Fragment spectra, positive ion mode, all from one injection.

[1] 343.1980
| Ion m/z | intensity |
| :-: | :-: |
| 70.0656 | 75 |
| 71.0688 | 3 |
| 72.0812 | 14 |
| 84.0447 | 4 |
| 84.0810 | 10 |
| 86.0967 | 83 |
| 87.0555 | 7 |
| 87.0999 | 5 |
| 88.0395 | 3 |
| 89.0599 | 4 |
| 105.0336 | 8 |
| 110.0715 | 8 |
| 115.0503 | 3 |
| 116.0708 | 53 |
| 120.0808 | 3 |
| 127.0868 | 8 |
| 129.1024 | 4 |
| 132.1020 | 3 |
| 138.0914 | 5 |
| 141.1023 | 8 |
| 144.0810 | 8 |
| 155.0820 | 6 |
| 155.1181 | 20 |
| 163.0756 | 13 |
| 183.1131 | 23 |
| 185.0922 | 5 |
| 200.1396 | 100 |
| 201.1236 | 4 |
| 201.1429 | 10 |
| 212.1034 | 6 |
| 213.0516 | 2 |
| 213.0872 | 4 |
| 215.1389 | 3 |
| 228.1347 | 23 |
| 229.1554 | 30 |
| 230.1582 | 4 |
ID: Ion C15H27N4O5+, likely [M+H]+ of C15H26N4O5; structure open. Likely class: Carboxylic acids and derivatives. Estimated probability 0.98. Eluted at 98 s.
Structure candidates for C15H26N4O5 [M+H]+, most likely first: Asn-Ile-Pro, CCC(C)C(NC(=O)C(N)CC(N)=O)C(=O)N1CCCC1C(=O)O: 12%; Asn-Leu-Pro, CC(C)CC(NC(=O)C(N)CC(N)=O)C(=O)N1CCCC1C(=O)O: 6%; other: 82%
Annotated peaks: 229.1554 = C11H21N2O3+; 228.1347 = C10H18N3O3+; 212.1034 = C9H14N3O3+; 200.1396 = C9H18N3O2+; 185.0922 = C8H13N2O3+; 183.1131 = C9H15N2O2+; 163.0756 = C10H11O2+; 155.1181 = C8H15N2O+; 155.0820 = C7H11N2O2+; 144.0810 = C10H10N+; 141.1023 = C7H13N2O+; 138.0914 = C8H12NO+; 127.0868 = C6H11N2O+; 116.0708 = C5H10NO2+; 110.0715 = C5H8N3+; 105.0336 = C7H5O+; 87.0555 = C3H7N2O+; 86.0967 = C5H12N+; 84.0810 = C5H10N+; 72.0812 = C4H10N+; 70.0656 = C4H8N+

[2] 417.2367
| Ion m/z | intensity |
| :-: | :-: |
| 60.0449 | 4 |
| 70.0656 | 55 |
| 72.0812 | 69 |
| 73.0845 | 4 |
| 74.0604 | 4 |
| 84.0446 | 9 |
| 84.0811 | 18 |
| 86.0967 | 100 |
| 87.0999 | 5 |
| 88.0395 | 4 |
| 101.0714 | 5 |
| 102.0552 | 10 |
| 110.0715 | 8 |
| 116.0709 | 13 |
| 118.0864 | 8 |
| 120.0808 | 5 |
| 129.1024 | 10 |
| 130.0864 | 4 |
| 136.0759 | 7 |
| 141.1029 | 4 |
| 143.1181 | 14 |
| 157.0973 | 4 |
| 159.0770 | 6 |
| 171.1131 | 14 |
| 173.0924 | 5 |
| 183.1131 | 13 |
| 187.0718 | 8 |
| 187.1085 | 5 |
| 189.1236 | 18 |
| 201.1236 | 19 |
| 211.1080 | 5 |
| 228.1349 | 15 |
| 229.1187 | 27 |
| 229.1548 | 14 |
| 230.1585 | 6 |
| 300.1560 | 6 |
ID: Ion C18H33N4O7+, likely [M+H]+ of C18H32N4O7; structure open. Likely class: Polypeptides. Estimated probability 0.97. Eluted at 101 s.
Annotated peaks: 300.1560 = C13H22N3O5+; 229.1548 = C11H21N2O3+; 229.1187 = C10H17N2O4+; 228.1349 = C10H18N3O3+; 211.1080 = C10H15N2O3+; 201.1236 = C9H17N2O3+; 189.1236 = C8H17N2O3+; 187.1085 = C8H15N2O3+; 187.0718 = C7H11N2O4+; 183.1131 = C9H15N2O2+; 173.0924 = C7H13N2O3+; 171.1131 = C8H15N2O2+; 159.0770 = C6H11N2O3+; 143.1181 = C7H15N2O+; 141.1029 = C7H13N2O+; 136.0759 = C8H10NO+; 130.0864 = C6H12NO2+; 129.1024 = C6H13N2O+; 118.0864 = C5H12NO2+; 116.0709 = C5H10NO2+; 110.0715 = C5H8N3+; 102.0552 = C4H8NO2+; 101.0714 = C4H9N2O+; 86.0967 = C5H12N+; 84.0811 = C5H10N+; 84.0446 = C4H6NO+; 74.0604 = C3H8NO+; 72.0812 = C4H10N+; 70.0656 = C4H8N+

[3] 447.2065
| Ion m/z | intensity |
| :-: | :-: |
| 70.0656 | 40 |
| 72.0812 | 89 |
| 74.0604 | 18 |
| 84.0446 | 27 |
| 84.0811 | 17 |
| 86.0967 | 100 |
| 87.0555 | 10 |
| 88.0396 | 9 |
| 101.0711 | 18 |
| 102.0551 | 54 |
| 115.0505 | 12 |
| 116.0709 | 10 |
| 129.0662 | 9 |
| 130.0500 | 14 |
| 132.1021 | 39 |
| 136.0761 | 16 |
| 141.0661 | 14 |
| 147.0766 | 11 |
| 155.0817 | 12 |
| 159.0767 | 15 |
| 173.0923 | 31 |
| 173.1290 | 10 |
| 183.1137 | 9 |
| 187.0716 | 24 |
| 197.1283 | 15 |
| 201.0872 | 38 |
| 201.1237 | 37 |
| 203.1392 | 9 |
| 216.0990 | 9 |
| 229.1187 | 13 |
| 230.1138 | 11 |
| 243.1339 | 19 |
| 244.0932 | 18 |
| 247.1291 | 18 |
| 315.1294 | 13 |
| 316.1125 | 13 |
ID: Ion C18H31N4O9+, likely [M+H]+ of C18H30N4O9; structure open. Likely class: Polypeptides. Estimated probability 0.92. Eluted at 79 s.
Annotated peaks: 315.1294 = C12H19N4O6+; 247.1291 = C10H19N2O5+; 244.0932 = C9H14N3O5+; 243.1339 = C11H19N2O4+; 230.1138 = C9H16N3O4+; 229.1187 = C10H17N2O4+; 216.0990 = C8H14N3O4+; 203.1392 = C9H19N2O3+; 201.1237 = C9H17N2O3+; 201.0872 = C8H13N2O4+; 197.1283 = C10H17N2O2+; 187.0716 = C7H11N2O4+; 183.1137 = C9H15N2O2+; 173.1290 = C8H17N2O2+; 173.0923 = C7H13N2O3+; 159.0767 = C6H11N2O3+; 155.0817 = C7H11N2O2+; 147.0766 = C5H11N2O3+; 141.0661 = C6H9N2O2+; 136.0761 = C8H10NO+; 132.1021 = C6H14NO2+; 130.0500 = C5H8NO3+; 129.0662 = C5H9N2O2+; 116.0709 = C5H10NO2+; 115.0505 = C4H7N2O2+; 102.0551 = C4H8NO2+; 101.0711 = C4H9N2O+; 88.0396 = C3H6NO2+; 87.0555 = C3H7N2O+; 86.0967 = C5H12N+; 84.0811 = C5H10N+; 84.0446 = C4H6NO+; 74.0604 = C3H8NO+; 72.0812 = C4H10N+; 70.0656 = C4H8N+

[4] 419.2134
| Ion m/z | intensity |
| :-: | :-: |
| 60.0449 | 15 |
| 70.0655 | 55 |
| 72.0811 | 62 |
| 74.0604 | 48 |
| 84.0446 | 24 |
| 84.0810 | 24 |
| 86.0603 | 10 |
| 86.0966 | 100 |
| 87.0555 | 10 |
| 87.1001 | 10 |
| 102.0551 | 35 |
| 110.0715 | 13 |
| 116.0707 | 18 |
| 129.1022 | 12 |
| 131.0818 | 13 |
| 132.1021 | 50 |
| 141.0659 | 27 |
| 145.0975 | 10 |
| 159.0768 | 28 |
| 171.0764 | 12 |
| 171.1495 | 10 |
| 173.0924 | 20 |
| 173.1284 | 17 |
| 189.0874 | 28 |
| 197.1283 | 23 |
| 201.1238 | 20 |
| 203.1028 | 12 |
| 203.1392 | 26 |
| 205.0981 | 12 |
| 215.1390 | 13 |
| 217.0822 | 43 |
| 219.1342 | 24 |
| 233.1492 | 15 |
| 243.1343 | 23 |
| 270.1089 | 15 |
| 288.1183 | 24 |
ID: Ion C17H31N4O8+, likely [M+H]+ of C17H30N4O8; structure open. Estimated probability 0.93. Eluted at 80 s.
Annotated peaks: 288.1183 = C11H18N3O6+; 270.1089 = C11H16N3O5+; 243.1343 = C11H19N2O4+; 233.1492 = C10H21N2O4+; 219.1342 = C9H19N2O4+; 217.0822 = C8H13N2O5+; 215.1390 = C10H19N2O3+; 205.0981 = C11H13N2O2+; 203.1392 = C9H19N2O3+; 203.1028 = C8H15N2O4+; 201.1238 = C9H17N2O3+; 197.1283 = C10H17N2O2+; 189.0874 = C7H13N2O4+; 173.1284 = C8H17N2O2+; 173.0924 = C7H13N2O3+; 171.1495 = C9H19N2O+; 171.0764 = C7H11N2O3+; 159.0768 = C6H11N2O3+; 145.0975 = C6H13N2O2+; 141.0659 = C6H9N2O2+; 132.1021 = C6H14NO2+; 131.0818 = C5H11N2O2+; 129.1022 = C6H13N2O+; 116.0707 = C5H10NO2+; 110.0715 = C5H8N3+; 102.0551 = C4H8NO2+; 87.0555 = C3H7N2O+; 86.0966 = C5H12N+; 86.0603 = C4H8NO+; 84.0810 = C5H10N+; 84.0446 = C4H6NO+; 74.0604 = C3H8NO+; 72.0811 = C4H10N+; 70.0655 = C4H8N+; 60.0449 = C2H6NO+

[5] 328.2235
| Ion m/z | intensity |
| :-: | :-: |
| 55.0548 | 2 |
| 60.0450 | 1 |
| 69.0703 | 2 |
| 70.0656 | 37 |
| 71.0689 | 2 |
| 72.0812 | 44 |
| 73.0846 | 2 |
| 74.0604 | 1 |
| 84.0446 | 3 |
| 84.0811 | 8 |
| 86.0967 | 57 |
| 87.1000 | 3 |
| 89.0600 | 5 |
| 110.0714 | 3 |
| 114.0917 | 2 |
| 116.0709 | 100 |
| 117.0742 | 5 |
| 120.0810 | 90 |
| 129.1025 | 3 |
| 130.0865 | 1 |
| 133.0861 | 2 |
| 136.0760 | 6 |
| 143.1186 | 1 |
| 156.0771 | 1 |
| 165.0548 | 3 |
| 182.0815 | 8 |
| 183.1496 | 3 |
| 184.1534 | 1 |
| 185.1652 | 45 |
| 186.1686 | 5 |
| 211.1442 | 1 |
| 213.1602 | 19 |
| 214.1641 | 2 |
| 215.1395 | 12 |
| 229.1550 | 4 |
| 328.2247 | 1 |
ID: Ion formula C16H30N3O4+; adduct and structure open. Likely class: Carboxylic acids and derivatives. Estimated probability 1.00. Eluted at 110 s.
Annotated peaks: 328.2247 = C16H30N3O4+ precursor; 215.1395 = C10H19N2O3+; 213.1602 = C11H21N2O2+; 185.1652 = C10H21N2O+; 182.0815 = C9H12NO3+; 136.0760 = C8H10NO+; 116.0709 = C5H10NO2+; 86.0967 = C5H12N+; 84.0811 = C5H10N+; 72.0812 = C4H10N+; 70.0656 = C4H8N+

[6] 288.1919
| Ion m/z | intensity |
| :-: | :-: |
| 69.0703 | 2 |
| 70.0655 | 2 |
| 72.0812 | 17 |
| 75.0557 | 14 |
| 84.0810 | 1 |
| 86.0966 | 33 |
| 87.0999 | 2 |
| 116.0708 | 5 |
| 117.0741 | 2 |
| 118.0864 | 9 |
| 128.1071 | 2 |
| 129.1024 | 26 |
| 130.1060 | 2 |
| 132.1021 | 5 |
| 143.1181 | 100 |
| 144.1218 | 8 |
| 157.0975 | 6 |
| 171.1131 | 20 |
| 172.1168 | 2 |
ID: Ion C13H26N3O4+, likely [M+H]+ of C13H25N3O4; structure open. Estimated probability 0.99. Eluted at 101 s.
Structure candidates for C13H25N3O4 [M+H]+, most likely first: Gly-Ile-Val, CCC(C)C(NC(=O)CN)C(=O)NC(C(=O)O)C(C)C: 23%; Gly-Leu-Val, CC(C)CC(NC(=O)CN)C(=O)NC(C(=O)O)C(C)C: 7%; other: 70%
Annotated peaks: 171.1131 = C8H15N2O2+; 157.0975 = C7H13N2O2+; 143.1181 = C7H15N2O+; 132.1021 = C6H14NO2+; 129.1024 = C6H13N2O+; 118.0864 = C5H12NO2+; 116.0708 = C5H10NO2+; 86.0966 = C5H12N+; 75.0557 = C2H7N2O+; 72.0812 = C4H10N+

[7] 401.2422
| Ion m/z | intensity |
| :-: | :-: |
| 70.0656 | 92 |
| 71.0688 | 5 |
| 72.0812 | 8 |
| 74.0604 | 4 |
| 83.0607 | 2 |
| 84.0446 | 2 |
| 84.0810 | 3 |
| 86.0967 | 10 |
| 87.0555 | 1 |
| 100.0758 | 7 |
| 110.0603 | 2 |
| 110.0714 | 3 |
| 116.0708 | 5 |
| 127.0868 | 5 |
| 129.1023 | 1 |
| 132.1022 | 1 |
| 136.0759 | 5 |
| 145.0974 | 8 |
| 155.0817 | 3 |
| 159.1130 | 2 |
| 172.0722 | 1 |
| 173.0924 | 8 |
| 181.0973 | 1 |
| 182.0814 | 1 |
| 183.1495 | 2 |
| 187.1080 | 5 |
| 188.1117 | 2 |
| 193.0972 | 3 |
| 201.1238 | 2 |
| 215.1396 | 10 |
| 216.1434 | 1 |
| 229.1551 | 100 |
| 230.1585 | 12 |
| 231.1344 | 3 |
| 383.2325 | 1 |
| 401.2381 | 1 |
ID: Ion C18H33N4O6+, likely [M+H]+ of C18H32N4O6; structure open. Estimated probability 0.96. Eluted at 101 s.
Annotated peaks: 401.2381 = C18H33N4O6+ precursor; 229.1551 = C11H21N2O3+; 215.1396 = C10H19N2O3+; 187.1080 = C8H15N2O3+; 173.0924 = C7H13N2O3+; 145.0974 = C6H13N2O2+; 136.0759 = C8H10NO+; 127.0868 = C6H11N2O+; 116.0708 = C5H10NO2+; 100.0758 = C5H10NO+; 86.0967 = C5H12N+; 74.0604 = C3H8NO+; 72.0812 = C4H10N+; 70.0656 = C4H8N+

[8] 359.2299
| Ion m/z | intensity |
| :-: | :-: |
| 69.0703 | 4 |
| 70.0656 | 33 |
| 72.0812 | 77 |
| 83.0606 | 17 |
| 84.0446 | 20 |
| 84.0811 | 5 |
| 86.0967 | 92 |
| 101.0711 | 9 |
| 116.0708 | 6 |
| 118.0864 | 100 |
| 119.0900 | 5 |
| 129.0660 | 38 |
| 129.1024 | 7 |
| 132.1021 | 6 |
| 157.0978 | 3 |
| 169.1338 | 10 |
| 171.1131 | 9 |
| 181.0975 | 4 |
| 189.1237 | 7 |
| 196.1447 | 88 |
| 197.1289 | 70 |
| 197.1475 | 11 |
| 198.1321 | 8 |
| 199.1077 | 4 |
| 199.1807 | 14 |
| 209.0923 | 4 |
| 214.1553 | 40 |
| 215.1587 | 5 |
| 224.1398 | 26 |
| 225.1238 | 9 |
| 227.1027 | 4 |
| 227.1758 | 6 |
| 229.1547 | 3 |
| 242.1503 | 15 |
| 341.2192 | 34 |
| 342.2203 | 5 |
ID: Ion C16H31N4O5+, likely [M+H]+ of C16H30N4O5; structure open. Estimated probability 0.99. Eluted at 97 s.
Structure candidates for C16H30N4O5 [M+H]+, most likely first: Gln-Leu-Val, CC(C)CC(NC(=O)C(N)CCC(N)=O)C(=O)NC(C(=O)O)C(C)C: 12%; Gln-Ile-Val, CCC(C)C(NC(=O)C(N)CCC(N)=O)C(=O)NC(C(=O)O)C(C)C: 8%; other: 80%
Annotated peaks: 341.2192 = C16H29N4O4+ (loss of H2O); 242.1503 = C11H20N3O3+; 227.1758 = C12H23N2O2+; 225.1238 = C11H17N2O3+; 224.1398 = C11H18N3O2+; 214.1553 = C10H20N3O2+; 199.1807 = C11H23N2O+; 197.1289 = C10H17N2O2+; 196.1447 = C10H18N3O+; 189.1237 = C8H17N2O3+; 181.0975 = C9H13N2O2+; 171.1131 = C8H15N2O2+; 169.1338 = C9H17N2O+; 132.1021 = C6H14NO2+; 129.1024 = C6H13N2O+; 129.0660 = C5H9N2O2+; 118.0864 = C5H12NO2+; 116.0708 = C5H10NO2+; 101.0711 = C4H9N2O+; 86.0967 = C5H12N+; 84.0811 = C5H10N+; 84.0446 = C4H6NO+; 83.0606 = C4H7N2+; 72.0812 = C4H10N+; 70.0656 = C4H8N+

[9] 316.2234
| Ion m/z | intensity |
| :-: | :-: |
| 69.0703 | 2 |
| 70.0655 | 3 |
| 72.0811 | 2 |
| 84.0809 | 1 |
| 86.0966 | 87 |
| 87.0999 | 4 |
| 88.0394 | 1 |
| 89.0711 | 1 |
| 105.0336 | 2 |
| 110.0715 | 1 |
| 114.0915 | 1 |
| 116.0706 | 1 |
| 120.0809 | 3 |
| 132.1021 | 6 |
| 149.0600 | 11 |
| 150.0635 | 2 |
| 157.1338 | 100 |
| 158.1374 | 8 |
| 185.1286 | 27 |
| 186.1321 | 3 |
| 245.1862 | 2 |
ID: Ion C15H30N3O4+, likely [M+H]+ of C15H29N3O4; structure open. Estimated probability 1.00. Eluted at 131 s.
Structure candidates for C15H29N3O4 [M+H]+, most likely first: Ala-Ile-Ile, CCC(C)C(NC(=O)C(NC(=O)C(C)N)C(C)CC)C(=O)O: 8%; Ala-Ile-Leu, CCC(C)C(NC(=O)C(C)N)C(=O)NC(CC(C)C)C(=O)O: 6%; Ala-Leu-Ile, CCC(C)C(NC(=O)C(CC(C)C)NC(=O)C(C)N)C(=O)O: 5%; Ala-Leu-Leu, CC(C)CC(NC(=O)C(CC(C)C)NC(=O)C(C)N)C(=O)O: 3%; other: 78%
Annotated peaks: 185.1286 = C9H17N2O2+; 157.1338 = C8H17N2O+; 149.0600 = C9H9O2+; 132.1021 = C6H14NO2+; 86.0966 = C5H12N+

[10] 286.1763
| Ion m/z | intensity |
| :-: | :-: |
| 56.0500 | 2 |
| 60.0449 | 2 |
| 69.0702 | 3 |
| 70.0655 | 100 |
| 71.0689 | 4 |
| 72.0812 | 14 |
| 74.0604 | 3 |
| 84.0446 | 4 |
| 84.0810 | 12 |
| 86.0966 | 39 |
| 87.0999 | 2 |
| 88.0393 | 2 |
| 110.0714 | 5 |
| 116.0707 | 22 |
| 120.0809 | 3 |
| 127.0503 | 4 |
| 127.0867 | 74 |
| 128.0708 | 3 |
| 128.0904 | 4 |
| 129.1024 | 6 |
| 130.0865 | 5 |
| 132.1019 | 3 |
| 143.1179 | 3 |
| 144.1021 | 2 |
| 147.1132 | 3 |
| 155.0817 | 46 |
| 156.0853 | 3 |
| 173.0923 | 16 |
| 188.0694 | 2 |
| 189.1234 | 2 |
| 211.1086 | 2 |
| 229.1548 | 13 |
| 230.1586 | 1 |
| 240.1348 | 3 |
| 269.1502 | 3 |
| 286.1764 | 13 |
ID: Ion C13H24N3O4+, likely [M+H]+ of C13H23N3O4; structure open. Estimated probability 0.98. Eluted at 79 s.
Structure candidates for C13H23N3O4 [M+H]+, most likely first: Gly-Pro-Ile, CCC(C)C(NC(=O)C1CCCN1C(=O)CN)C(=O)O: 16%; Gly-Pro-Leu, CC(C)CC(NC(=O)C1CCCN1C(=O)CN)C(=O)O: 10%; other: 74%
Annotated peaks: 286.1764 = C13H24N3O4+ precursor; 229.1548 = C11H21N2O3+ (loss of C2H3NO); 173.0923 = C7H13N2O3+; 155.0817 = C7H11N2O2+; 130.0865 = C6H12NO2+; 129.1024 = C6H13N2O+; 127.0867 = C6H11N2O+; 116.0707 = C5H10NO2+; 110.0714 = C5H8N3+; 86.0966 = C5H12N+; 84.0810 = C5H10N+; 72.0812 = C4H10N+; 70.0655 = C4H8N+

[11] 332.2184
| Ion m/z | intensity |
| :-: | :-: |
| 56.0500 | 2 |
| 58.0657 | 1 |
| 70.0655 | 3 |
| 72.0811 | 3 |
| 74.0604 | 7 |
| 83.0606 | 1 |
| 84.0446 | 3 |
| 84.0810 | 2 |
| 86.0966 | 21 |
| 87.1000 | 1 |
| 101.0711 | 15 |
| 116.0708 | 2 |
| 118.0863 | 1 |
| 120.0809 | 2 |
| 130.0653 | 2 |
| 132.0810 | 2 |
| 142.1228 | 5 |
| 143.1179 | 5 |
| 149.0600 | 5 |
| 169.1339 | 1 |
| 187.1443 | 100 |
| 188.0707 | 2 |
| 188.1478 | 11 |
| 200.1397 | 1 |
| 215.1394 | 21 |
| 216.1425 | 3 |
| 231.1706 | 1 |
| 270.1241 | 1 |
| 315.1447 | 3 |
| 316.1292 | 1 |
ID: Ion C15H30N3O5+, likely [M+H]+ of C15H29N3O5; structure open. Likely class: Carboxylic acids and derivatives. Estimated probability 0.99. Eluted at 99 s.
Structure candidates for C15H29N3O5 [M+H]+, most likely first: Thr-Leu-Val, CC(C)CC(NC(=O)C(N)C(C)O)C(=O)NC(C(=O)O)C(C)C: 16%; Thr-Ile-Val, CCC(C)C(NC(=O)C(N)C(C)O)C(=O)NC(C(=O)O)C(C)C: 11%; other: 73%
Annotated peaks: 215.1394 = C10H19N2O3+; 187.1443 = C9H19N2O2+; 149.0600 = C9H9O2+; 143.1179 = C7H15N2O+; 142.1228 = C8H16NO+; 101.0711 = C4H9N2O+; 86.0966 = C5H12N+; 74.0604 = C3H8NO+

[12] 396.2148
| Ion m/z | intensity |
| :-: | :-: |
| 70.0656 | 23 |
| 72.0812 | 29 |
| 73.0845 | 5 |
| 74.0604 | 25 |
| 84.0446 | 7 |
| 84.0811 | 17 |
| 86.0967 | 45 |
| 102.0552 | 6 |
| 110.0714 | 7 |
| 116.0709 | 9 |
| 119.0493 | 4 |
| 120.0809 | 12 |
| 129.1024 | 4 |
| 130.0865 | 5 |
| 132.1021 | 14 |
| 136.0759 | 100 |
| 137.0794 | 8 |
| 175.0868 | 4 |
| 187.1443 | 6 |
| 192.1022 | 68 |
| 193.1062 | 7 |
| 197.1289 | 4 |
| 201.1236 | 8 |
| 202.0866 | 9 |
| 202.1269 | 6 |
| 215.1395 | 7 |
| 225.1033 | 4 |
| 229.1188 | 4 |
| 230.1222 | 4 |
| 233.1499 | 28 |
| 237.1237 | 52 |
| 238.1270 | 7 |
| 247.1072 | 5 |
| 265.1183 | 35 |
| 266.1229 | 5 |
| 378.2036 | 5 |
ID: Ion C19H30N3O6+, likely [M+H]+ of C19H29N3O6; structure open. Estimated probability 1.00. Eluted at 128 s.
Annotated peaks: 378.2036 = C19H28N3O5+ (loss of H2O); 265.1183 = C13H17N2O4+; 247.1072 = C13H15N2O3+; 237.1237 = C12H17N2O3+; 233.1499 = C10H21N2O4+; 229.1188 = C10H17N2O4+; 215.1395 = C10H19N2O3+; 202.0866 = C12H12NO2+; 201.1236 = C9H17N2O3+; 197.1289 = C10H17N2O2+; 192.1022 = C11H14NO2+; 187.1443 = C9H19N2O2+; 136.0759 = C8H10NO+; 132.1021 = C6H14NO2+; 130.0865 = C6H12NO2+; 129.1024 = C6H13N2O+; 119.0493 = C8H7O+; 116.0709 = C5H10NO2+; 110.0714 = C5H8N3+; 102.0552 = C4H8NO2+; 86.0967 = C5H12N+; 84.0811 = C5H10N+; 84.0446 = C4H6NO+; 74.0604 = C3H8NO+; 72.0812 = C4H10N+; 70.0656 = C4H8N+

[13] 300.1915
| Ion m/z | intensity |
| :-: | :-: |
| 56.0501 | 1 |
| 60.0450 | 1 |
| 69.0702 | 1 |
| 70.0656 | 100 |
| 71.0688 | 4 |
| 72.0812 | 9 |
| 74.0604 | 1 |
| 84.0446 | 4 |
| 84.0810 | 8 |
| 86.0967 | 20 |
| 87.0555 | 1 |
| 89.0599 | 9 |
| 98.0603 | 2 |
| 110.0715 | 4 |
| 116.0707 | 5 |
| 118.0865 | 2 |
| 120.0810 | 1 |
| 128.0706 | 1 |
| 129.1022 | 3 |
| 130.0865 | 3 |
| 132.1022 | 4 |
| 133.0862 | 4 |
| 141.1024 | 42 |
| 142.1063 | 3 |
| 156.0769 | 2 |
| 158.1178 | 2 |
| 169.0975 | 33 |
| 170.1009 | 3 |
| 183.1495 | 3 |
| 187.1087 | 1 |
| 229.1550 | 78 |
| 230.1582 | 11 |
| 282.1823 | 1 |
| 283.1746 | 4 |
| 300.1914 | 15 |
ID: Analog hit: diprotin A | CCC(C)C(N)C(=O)N1CCCC1C(=O)NC(C(=O)O)C(C)CC | [M+H]+ | delta -42.0470 | -C3H6. Ion C14H26N3O4+, neutral C14H25N3O4. The scaffold is a hypothesis. Eluted at 79 s.
Annotated peaks: 300.1914 = C14H26N3O4+ precursor; 229.1550 = C11H21N2O3+ (loss of C3H5NO); 187.1087 = C8H15N2O3+; 183.1495 = C10H19N2O+; 169.0975 = C8H13N2O2+; 141.1024 = C7H13N2O+; 132.1022 = C6H14NO2+; 129.1022 = C6H13N2O+; 118.0865 = C5H12NO2+; 116.0707 = C5H10NO2+; 98.0603 = C5H8NO+; 87.0555 = C3H7N2O+; 86.0967 = C5H12N+; 84.0810 = C5H10N+; 84.0446 = C4H6NO+; 72.0812 = C4H10N+; 70.0656 = C4H8N+

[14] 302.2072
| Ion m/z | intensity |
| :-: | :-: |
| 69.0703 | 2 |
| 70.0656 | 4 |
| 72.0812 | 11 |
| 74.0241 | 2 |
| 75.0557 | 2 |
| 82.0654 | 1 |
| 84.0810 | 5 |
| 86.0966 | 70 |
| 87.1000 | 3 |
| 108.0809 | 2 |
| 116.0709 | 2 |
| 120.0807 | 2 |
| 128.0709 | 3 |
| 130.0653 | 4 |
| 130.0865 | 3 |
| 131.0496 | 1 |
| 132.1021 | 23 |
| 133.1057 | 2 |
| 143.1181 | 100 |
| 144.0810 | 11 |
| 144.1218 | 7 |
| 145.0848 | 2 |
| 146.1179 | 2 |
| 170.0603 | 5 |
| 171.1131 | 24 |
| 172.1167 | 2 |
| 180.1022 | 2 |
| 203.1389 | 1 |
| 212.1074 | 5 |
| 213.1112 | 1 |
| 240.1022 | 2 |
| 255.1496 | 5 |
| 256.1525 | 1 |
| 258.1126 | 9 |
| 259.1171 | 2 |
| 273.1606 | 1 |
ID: Ion C14H28N3O4+, likely [M+H]+ of C14H27N3O4; structure open. Estimated probability 0.96. Eluted at 141 s.
Structure candidates for C14H27N3O4 [M+H]+, most likely first: Gly-Ile-Ile, CCC(C)C(NC(=O)C(NC(=O)CN)C(C)CC)C(=O)O: 17%; Gly-Leu-Ile, CCC(C)C(NC(=O)C(CC(C)C)NC(=O)CN)C(=O)O: 5%; Gly-Ile-Leu, CCC(C)C(NC(=O)CN)C(=O)NC(CC(C)C)C(=O)O: 4%; other: 74%
Annotated peaks: 171.1131 = C8H15N2O2+; 144.0810 = C10H10N+; 143.1181 = C7H15N2O+; 132.1021 = C6H14NO2+; 130.0653 = C9H8N+; 86.0966 = C5H12N+; 84.0810 = C5H10N+; 72.0812 = C4H10N+; 70.0656 = C4H8N+

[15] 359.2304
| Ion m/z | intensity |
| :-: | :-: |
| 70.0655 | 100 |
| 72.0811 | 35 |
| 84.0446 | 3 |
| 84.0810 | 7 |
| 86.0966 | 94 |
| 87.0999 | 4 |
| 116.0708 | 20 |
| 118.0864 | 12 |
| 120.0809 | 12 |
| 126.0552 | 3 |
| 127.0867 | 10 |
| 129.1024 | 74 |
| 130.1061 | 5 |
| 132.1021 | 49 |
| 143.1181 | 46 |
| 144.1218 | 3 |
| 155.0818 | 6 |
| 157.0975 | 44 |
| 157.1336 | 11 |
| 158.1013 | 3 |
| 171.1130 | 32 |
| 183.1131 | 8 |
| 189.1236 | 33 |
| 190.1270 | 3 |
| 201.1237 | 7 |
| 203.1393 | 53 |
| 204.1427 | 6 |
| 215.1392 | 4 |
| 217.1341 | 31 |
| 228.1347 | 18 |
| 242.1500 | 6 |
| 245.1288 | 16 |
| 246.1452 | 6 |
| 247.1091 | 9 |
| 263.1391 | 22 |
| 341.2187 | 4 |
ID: Ion C16H31N4O5+, likely [M+H]+ of C16H30N4O5; structure open. Likely class: Polypeptides. Estimated probability 0.98. Eluted at 123 s.
Structure candidates for C16H30N4O5 [M+H]+, most likely first: CCC(C)C(NC(=O)C(C)NC(=O)C(NC(=O)CN)C(C)C)C(=O)O (in silico): 13%; other: 87%
Annotated peaks: 263.1391 = C14H19N2O3+ (loss of C2H12N2O2); 246.1452 = C10H20N3O4+; 245.1288 = C14H17N2O2+; 242.1500 = C11H20N3O3+; 228.1347 = C10H18N3O3+; 217.1341 = C13H17N2O+; 203.1393 = C9H19N2O3+; 201.1237 = C9H17N2O3+; 189.1236 = C8H17N2O3+; 183.1131 = C9H15N2O2+; 171.1130 = C8H15N2O2+; 157.1336 = C8H17N2O+; 157.0975 = C7H13N2O2+; 155.0818 = C7H11N2O2+; 143.1181 = C7H15N2O+; 132.1021 = C6H14NO2+; 129.1024 = C6H13N2O+; 127.0867 = C6H11N2O+; 118.0864 = C5H12NO2+; 116.0708 = C5H10NO2+; 86.0966 = C5H12N+; 84.0810 = C5H10N+; 72.0811 = C4H10N+; 70.0655 = C4H8N+

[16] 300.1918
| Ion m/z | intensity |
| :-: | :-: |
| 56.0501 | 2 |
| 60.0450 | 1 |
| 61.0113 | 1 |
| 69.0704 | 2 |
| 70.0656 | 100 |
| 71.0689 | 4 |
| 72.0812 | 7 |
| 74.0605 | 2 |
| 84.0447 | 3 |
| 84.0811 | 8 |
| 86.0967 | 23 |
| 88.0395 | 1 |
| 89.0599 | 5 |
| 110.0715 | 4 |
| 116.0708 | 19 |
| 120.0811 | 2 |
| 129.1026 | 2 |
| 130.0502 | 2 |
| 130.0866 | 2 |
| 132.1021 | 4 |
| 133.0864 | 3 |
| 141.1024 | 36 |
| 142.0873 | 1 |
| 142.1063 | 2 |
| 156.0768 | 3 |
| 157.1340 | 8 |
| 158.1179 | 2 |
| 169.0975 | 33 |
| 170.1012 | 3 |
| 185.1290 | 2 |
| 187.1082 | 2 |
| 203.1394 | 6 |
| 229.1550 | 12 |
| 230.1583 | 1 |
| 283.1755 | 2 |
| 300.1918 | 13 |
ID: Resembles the [M+H]+ spectrum of diprotin A (CCC(C)C(N)C(=O)N1CCCC1C(=O)NC(C(=O)O)C(C)CC, m/z 342.2387); the precursor differs by -C3H6. Ion C14H26N3O4+, neutral C14H25N3O4. The scaffold is a hypothesis. Eluted at 90 s.
Annotated peaks: 300.1918 = C14H26N3O4+ precursor; 229.1550 = C11H21N2O3+ (loss of C3H5NO); 187.1082 = C8H15N2O3+; 169.0975 = C8H13N2O2+; 141.1024 = C7H13N2O+; 132.1021 = C6H14NO2+; 129.1026 = C6H13N2O+; 116.0708 = C5H10NO2+; 86.0967 = C5H12N+; 84.0811 = C5H10N+; 84.0447 = C4H6NO+; 72.0812 = C4H10N+; 70.0656 = C4H8N+

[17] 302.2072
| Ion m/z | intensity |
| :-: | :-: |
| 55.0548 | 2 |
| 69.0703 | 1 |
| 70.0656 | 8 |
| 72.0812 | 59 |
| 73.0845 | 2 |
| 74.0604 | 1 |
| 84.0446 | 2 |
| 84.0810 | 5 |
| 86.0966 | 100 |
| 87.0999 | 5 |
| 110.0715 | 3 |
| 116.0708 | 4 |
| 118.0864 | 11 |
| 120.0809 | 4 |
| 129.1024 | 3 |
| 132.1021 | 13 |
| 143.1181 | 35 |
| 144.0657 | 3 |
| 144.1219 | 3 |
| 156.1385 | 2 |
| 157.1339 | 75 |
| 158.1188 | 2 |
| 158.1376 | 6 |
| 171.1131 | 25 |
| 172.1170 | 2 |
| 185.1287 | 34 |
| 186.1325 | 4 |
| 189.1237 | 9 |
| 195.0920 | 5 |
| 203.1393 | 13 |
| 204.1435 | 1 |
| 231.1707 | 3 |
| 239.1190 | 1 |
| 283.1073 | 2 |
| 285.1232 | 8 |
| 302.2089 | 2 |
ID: Ion C14H28N3O4+, likely [M+H]+ of C14H27N3O4; structure open. Estimated probability 1.00. Eluted at 113 s.
Annotated peaks: 302.2089 = C14H28N3O4+ precursor; 203.1393 = C9H19N2O3+ (loss of C5H9NO); 189.1237 = C8H17N2O3+; 185.1287 = C9H17N2O2+; 171.1131 = C8H15N2O2+; 157.1339 = C8H17N2O+; 143.1181 = C7H15N2O+; 132.1021 = C6H14NO2+; 118.0864 = C5H12NO2+; 86.0966 = C5H12N+; 84.0810 = C5H10N+; 72.0812 = C4H10N+; 70.0656 = C4H8N+

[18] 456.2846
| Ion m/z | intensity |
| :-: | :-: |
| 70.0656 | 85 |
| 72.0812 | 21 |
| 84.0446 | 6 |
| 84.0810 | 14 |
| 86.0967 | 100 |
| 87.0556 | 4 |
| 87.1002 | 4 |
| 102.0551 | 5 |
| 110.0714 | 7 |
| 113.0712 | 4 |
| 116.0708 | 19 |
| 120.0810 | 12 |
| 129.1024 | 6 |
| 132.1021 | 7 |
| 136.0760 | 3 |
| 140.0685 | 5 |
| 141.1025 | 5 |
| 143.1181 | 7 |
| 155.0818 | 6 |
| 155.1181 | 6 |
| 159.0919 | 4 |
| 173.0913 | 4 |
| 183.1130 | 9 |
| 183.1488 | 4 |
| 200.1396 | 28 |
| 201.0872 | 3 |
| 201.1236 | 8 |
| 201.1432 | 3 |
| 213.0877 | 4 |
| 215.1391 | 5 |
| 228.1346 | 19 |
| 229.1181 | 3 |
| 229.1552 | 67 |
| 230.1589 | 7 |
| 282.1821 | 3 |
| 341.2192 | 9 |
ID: Ion C21H38N5O6+, likely [M+H]+ of C21H37N5O6; structure open. Likely class: Polypeptides. Estimated probability 0.97. Eluted at 151 s.
Annotated peaks: 341.2192 = C16H29N4O4+; 229.1552 = C11H21N2O3+; 228.1346 = C10H18N3O3+; 215.1391 = C10H19N2O3+; 201.1236 = C9H17N2O3+; 200.1396 = C9H18N3O2+; 183.1130 = C9H15N2O2+; 159.0919 = C10H11N2+; 155.1181 = C8H15N2O+; 155.0818 = C7H11N2O2+; 143.1181 = C7H15N2O+; 141.1025 = C7H13N2O+; 132.1021 = C6H14NO2+; 129.1024 = C6H13N2O+; 116.0708 = C5H10NO2+; 113.0712 = C5H9N2O+; 110.0714 = C5H8N3+; 102.0551 = C4H8NO2+; 86.0967 = C5H12N+; 84.0810 = C5H10N+; 84.0446 = C4H6NO+; 72.0812 = C4H10N+; 70.0656 = C4H8N+

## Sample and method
Source: Mus musculus
Mass spectrometer: QExactive
Preparation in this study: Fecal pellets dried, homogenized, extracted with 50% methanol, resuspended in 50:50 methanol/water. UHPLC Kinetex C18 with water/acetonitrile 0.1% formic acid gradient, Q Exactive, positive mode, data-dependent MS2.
Material: feces
Strain: DBA/2J
Time: 1 week
Study: Mouse Paroxetine administration
